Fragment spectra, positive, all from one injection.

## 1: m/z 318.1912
HIGH, >50%: 99.044 [C5H7O2+]
MID, 15-50%: 97.065 [C6H9O+], 115.075 [C6H11O2+]
LOW, <15%: 101.059 [C5H9O2+], 111.043 [C6H7O2+], 113.060 [C6H9O2+], 116.031, 119.154, 123.081 [C8H11O+], 143.074, 157.086 [C8H13O3+], 169.933, 260.171, 284.024
Annotation: Ion C15H28NO6+, likely [M+NH4]+ of C15H24O6; structure open. (p = 0.90). Elutes at 82 s.

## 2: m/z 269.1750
HIGH, >50%: 165.163 [C12H21+], 209.153 [C13H21O2+ (C2H4O2 lost)], 269.174 [C15H25O4+ precursor]
MID, 15-50%: 95.086 [C7H11+], 109.101 [C8H13+], 123.117 [C9H15+], 139.075 [C8H11O2+], 151.148 [C11H19+], 153.091 [C9H13O2+], 163.148 [C12H19+], 181.158 [C12H21O+ (C3H4O3 lost)], 205.158 [C14H21O+ (CH2O2 + H2O lost)], 233.153 [C15H21O2+ (2 H2O lost)], 251.164 [C15H23O3+ (H2O lost)]
Annotation: Ion formula C15H25O4+; adduct and structure open. (p = 0.99). Elutes at 160 s.

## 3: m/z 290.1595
HIGH, >50%: 169.085 [C9H13O3+]
MID, 15-50%: 101.059 [C5H9O2+], 127.075 [C7H11O2+], 139.111 [C9H15O+], 167.106 [C10H15O2+], 227.127 [C12H19O4+ (CH5NO2 lost)]
LOW, <15%: 109.064 [C7H9O+], 111.044 [C6H7O2+], 121.101 [C9H13+], 123.080 [C8H11O+], 157.122 [C9H17O2+], 171.101 [C9H15O3+], 185.116 [C10H17O3+], 237.111 [C13H17O4+ (2 H2O + NH3 lost)]
Annotation: Ion formula C13H24NO6+; adduct and structure open. (p = 0.99). Elutes at 187 s.

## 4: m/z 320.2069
HIGH, >50%: 113.059 [C6H9O2+]
MID, 15-50%: 97.065 [C6H9O+], 99.044 [C5H7O2+], 101.060 [C5H9O2+], 123.080 [C8H11O+], 127.075 [C7H11O2+]
LOW, <15%: 99.080 [C6H11O+], 109.065 [C7H9O+], 111.080 [C7H11O+], 115.075 [C6H11O2+], 125.096 [C8H13O+], 139.075 [C8H11O2+], 167.105 [C10H15O2+], 185.117 [C10H17O3+]
Annotation: Ion C15H30NO6+, likely [M+NH4]+ of C15H26O6; structure open. (p = 0.95). Elutes at 258 s.
Chance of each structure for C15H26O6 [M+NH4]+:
  0.21 CC1(C)OCC(C2OC(C)(C)OC2C2COC(C)(C)O2)O1
  0.79 something else

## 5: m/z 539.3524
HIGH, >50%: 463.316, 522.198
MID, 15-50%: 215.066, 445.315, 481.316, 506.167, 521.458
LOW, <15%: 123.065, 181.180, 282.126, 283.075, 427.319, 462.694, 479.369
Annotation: Unknown. Elutes at 282 s.

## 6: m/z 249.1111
HIGH, >50%: 149.059 [C9H9O2+]
MID, 15-50%: 175.075 [C11H11O2+ (C3H6O2 lost)], 189.091 [C12H13O2+ (C2H4O2 lost)], 249.112 [C14H17O4+ precursor]
LOW, <15%: 99.044 [C5H7O2+], 121.028 [C7H5O2+], 135.080, 147.080, 161.096, 175.111 [C12H15O+ (C2H2O3 lost)], 179.106, 203.106 [C13H15O2+ (CH2O2 lost)], 221.117 [C13H17O3+ (CO lost)], 231.101 [C14H15O3+ (H2O lost)]
Annotation: Ion formula C14H17O4+; adduct and structure open. (p = 1.00). Elutes at 347 s.

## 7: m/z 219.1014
HIGH, >50%: 219.101 [C13H15O3+ precursor]
MID, 15-50%: 145.064 [C10H9O+ (C3H6O2 lost)], 149.059 [C9H9O2+ (C4H6O lost)], 173.095 [C12H13O+ (CH2O2 lost)], 191.070 [C11H11O3+ (C2H4 lost)], 201.090 [C13H13O2+ (H2O lost)]
LOW, <15%: 135.080 [C9H11O+ (C4H4O2 lost)], 147.080 [C10H11O+ (C3H4O2 lost)], 163.075 [C10H11O2+ (C3H4O lost)], 173.060 [C11H9O2+ (C2H6O lost)], 175.111 [C12H15O+ (CO2 lost)], 177.090 [C11H13O2+ (C2H2O lost)], 191.106 [C12H15O2+ (CO lost)], 201.127
Annotation: Ion formula C13H15O3+; adduct and structure open. (p = 1.00). Elutes at 381 s.

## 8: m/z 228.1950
HIGH, >50%: 95.085 [C7H11+], 109.101 [C8H13+], 175.147 [C13H19+ (2 H2O + NH3 lost)], 210.184 [C13H24NO+ (H2O lost)]
MID, 15-50%: 97.101 [C7H13+], 119.085 [C9H11+], 123.116 [C9H15+], 133.101 [C10H13+ (C3H13NO2 lost)], 193.158 [C13H21O+ (H2O + NH3 lost)], 228.195 [C13H26NO2+ precursor]
LOW, <15%: 93.070 [C7H9+], 147.116 [C11H15+ (C2H11NO2 lost)], 151.148 [C11H19+ (C2H7NO2 lost)], 200.200 [C12H26NO+ (CO lost)]
Annotation: Ion formula C13H26NO2+; adduct and structure open. Class: Fatty Acyls. (p = 1.00). Elutes at 413 s.

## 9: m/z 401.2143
HIGH, >50%: 111.044 [C6H7O2+], 129.054 [C6H9O3+], 201.111 [C10H17O4+]
MID, 15-50%: 101.060 [C5H9O2+], 183.101 [C10H15O3+]
LOW, <15%: 119.049, 147.065 [C6H11O4+], 165.090, 255.158 [C14H23O4+], 273.169, 311.148, 329.159, 401.217 [C20H33O8+ precursor]
Annotation: Ion formula C20H33O8+; adduct and structure open. Class: Carboxylic acids and derivatives. (p = 1.00). Elutes at 429 s.

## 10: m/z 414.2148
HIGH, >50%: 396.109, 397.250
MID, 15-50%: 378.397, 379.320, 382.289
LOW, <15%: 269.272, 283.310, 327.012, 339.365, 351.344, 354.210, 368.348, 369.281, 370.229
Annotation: Unassigned. Elutes at 481 s.

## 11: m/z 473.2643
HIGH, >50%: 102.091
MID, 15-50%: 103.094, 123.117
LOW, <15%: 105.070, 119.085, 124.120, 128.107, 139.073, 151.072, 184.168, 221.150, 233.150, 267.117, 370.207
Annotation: Not annotated. Elutes at 506 s.

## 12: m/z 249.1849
HIGH, >50%: 249.184 [C16H25O2+ precursor]
MID, 15-50%: 127.075 [C7H11O2+]
LOW, <15%: 135.080 [C9H11O+], 149.059 [C9H9O2+], 163.148 [C12H19+ (C4H6O2 lost)], 175.111 [C12H15O+ (C4H10O lost)], 189.127 [C13H17O+ (C3H8O lost)], 189.163 [C14H21+ (C2H4O2 lost)], 193.122 [C12H17O2+ (C4H8 lost)], 203.179 [C15H23+ (CH2O2 lost)], 213.163 [C16H21+ (2 H2O lost)], 221.189 [C15H25O+ (CO lost)], 231.137, 231.173 [C16H23O+ (H2O lost)]
Annotation: Ion C16H25O2+, likely [M+H]+ of C16H24O2; structure open. (p = 0.95). Elutes at 512 s.

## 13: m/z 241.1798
HIGH, >50%: 241.179 [C14H25O3+ precursor]
LOW, <15%: 95.085 [C7H11+], 107.085 [C8H11+], 109.101 [C8H13+], 111.080 [C7H11O+], 121.101 [C9H13+], 123.117 [C9H15+], 139.075 [C8H11O2+], 151.148 [C11H19+ (C3H6O3 lost)], 153.091 [C9H13O2+ (C5H12O lost)], 163.148 [C12H19+ (C2H6O3 lost)], 167.106 [C10H15O2+ (C4H10O lost)], 181.159 [C12H21O+ (C2H4O2 lost)], 223.169 [C14H23O2+ (H2O lost)]
Annotation: Ion formula C14H25O3+; adduct and structure open. (p = 1.00). Elutes at 524 s.

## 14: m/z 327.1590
HIGH, >50%: 149.059 [C9H9O2+], 205.085 [C12H13O3+]
MID, 15-50%: 309.148 [C20H21O3+ (H2O lost)]
LOW, <15%: 98.984, 105.070, 109.101, 121.028 [C7H5O2+], 127.111, 174.992, 177.054 [C10H9O3+], 233.035, 249.090, 281.117, 327.163
Annotation: Ion formula C20H23O4+; adduct and structure open. Class: Organooxygen compounds. (p = 1.00). Elutes at 579 s.

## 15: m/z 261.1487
HIGH, >50%: 215.142 [C15H19O+ (CH2O2 lost)], 243.137 [C16H19O2+ (H2O lost)], 261.148 [C16H21O3+ precursor]
MID, 15-50%: 201.127 [C14H17O+ (C2H4O2 lost)]
LOW, <15%: 93.070 [C7H9+], 139.075, 149.059 [C9H9O2+], 173.095 [C12H13O+ (C4H8O2 lost)], 175.111 [C12H15O+ (C4H6O2 lost)], 187.111 [C13H15O+ (C3H6O2 lost)], 189.090 [C12H13O2+ (C4H8O lost)], 205.085 [C12H13O3+ (C4H8 lost)], 219.101 [C13H15O3+ (C3H6 lost)], 233.153 [C15H21O2+ (CO lost)]
Annotation: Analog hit: parthenolide | C=C1C(=O)OC2C1CCC(C)=CCCC1(C)OC21 | [M+H-H2O]+ | delta +30.0106 | +CH2O. (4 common, 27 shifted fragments) Ion formula C16H21O3+. The link is tentative. Elutes at 581 s.

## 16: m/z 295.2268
HIGH, >50%: 149.132 [C11H17+], 295.226 [C18H31O3+ precursor]
MID, 15-50%: 109.101 [C8H13+], 277.216 [C18H29O2+ (H2O lost)]
LOW, <15%: 95.085 [C7H11+], 121.101 [C9H13+], 123.080 [C8H11O+], 123.116 [C9H15+], 137.096 [C9H13O+], 177.054, 191.179 [C14H23+], 201.163 [C15H21+ (C3H10O3 lost)], 219.174 [C15H23O+ (C3H8O2 lost)], 259.205 [C18H27O+ (2 H2O lost)]
Annotation: Ion formula C18H31O3+; adduct and structure open. (p = 1.00). Elutes at 584 s.

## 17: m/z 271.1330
HIGH, >50%: 149.059 [C9H9O2+], 271.132 [C17H19O3+ precursor]
MID, 15-50%: 121.028 [C7H5O2+]
LOW, <15%: 243.101 [C15H15O3+ (C2H4 lost)], 243.174
Annotation: Ion C17H19O3+, likely [M+H]+ of C17H18O3; structure open. Class: Benzene and substituted derivatives. (p = 0.99). Elutes at 667 s.
Chance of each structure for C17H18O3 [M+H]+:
  0.59 bis(4-ethoxyphenyl)methanone, CCOc1ccc(C(=O)c2ccc(OCC)cc2)cc1
  0.03 bis(3-ethyl-4-hydroxyphenyl)methanone, CCc1cc(C(=O)c2ccc(O)c(CC)c2)ccc1O
  0.38 something else

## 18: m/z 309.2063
HIGH, >50%: 221.117 [C13H17O3+ (C5H12O lost)], 253.143 [C14H21O4+ (C4H8 lost)]
MID, 15-50%: 115.039 [C5H7O3+], 309.204 [C18H29O4+ precursor]
LOW, <15%: 109.101, 121.101 [C9H13+], 165.054 [C9H9O3+], 175.111 [C12H15O+], 193.122 [C12H17O2+], 197.080 [C10H13O4+], 203.106, 207.112, 208.116, 277.179 [C17H25O3+ (CH4O lost)]
Annotation: Ion formula C18H29O4+; adduct and structure open. (p = 0.99). Elutes at 672 s.

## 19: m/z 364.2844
HIGH, >50%: 123.116 [C9H15+], 273.183, 290.211 [C18H28NO2+ (C4H10O lost)], 291.215
MID, 15-50%: 97.064 [C6H9O+], 99.044 [C5H7O2+], 123.080 [C8H11O+], 149.059 [C9H9O2+], 150.026, 229.143, 253.119, 346.203, 346.277, 347.256 [C22H35O3+ (NH3 lost)]
Annotation: Ion formula C22H38NO3+; adduct and structure open. (p = 0.98). Elutes at 693 s.

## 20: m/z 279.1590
HIGH, >50%: 109.101 [C8H13+], 137.096 [C9H13O+], 149.023 [C8H5O3+], 223.132 [C13H19O3+ (C3H4O lost)], 261.220
MID, 15-50%: 95.085 [C7H11+], 121.101 [C9H13+], 123.080 [C8H11O+], 123.116 [C9H15+], 135.116 [C10H15+], 139.111 [C9H15O+], 149.132 [C11H17+], 151.111 [C10H15O+], 191.106 [C12H15O2+ (C4H8O2 lost)]
Annotation: Ion C16H23O4+, likely [M+H]+ of C16H22O4; structure open. Class: Benzene and substituted derivatives. (p = 0.97). Elutes at 699 s.
Chance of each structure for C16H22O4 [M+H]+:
  0.19 Dibutyl phthalate, CCCCOC(=O)c1ccccc1C(=O)OCCCC
  0.12 Diisobutyl phthalate, CC(C)COC(=O)c1ccccc1C(=O)OCC(C)C
  0.69 something else

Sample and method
Source: Homo sapiens
Acquired on: LTQ Orbitrap Velos
This injection: treatment: mock infection (control); time: 12 h; material: primary lung fibroblasts; method: lipidomics LC-MS/MS, HSST3 column, positive mode
Project: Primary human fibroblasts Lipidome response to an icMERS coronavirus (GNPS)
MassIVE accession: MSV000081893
